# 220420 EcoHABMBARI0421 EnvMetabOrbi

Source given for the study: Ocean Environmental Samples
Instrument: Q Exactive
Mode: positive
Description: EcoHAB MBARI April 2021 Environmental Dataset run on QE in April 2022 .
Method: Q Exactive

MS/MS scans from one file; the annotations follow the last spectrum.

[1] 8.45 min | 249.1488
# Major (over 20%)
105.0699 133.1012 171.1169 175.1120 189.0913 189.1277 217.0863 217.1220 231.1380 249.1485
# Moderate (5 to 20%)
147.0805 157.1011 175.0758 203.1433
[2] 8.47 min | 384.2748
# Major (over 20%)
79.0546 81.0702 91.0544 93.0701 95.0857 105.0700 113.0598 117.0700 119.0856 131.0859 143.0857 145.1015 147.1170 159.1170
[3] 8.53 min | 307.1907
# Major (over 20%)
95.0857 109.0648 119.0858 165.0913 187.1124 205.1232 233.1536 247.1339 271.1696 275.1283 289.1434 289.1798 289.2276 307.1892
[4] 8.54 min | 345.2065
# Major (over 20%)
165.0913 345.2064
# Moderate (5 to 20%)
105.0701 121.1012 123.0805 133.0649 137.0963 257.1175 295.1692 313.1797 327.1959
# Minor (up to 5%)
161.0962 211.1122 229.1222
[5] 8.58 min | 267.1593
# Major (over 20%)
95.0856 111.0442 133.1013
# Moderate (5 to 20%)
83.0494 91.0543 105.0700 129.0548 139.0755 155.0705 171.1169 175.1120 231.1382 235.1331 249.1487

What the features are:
1 (249.1488): Composition C15H21O3+; not identified further.
2 (384.2748): Composition C21H38NO5+; not identified further.
3 (307.1907): Composition C18H27O4+; not identified further.
4 (345.2065): Composition C21H29O4+; not identified further.
5 (267.1593): Composition C15H23O4+; not identified further.
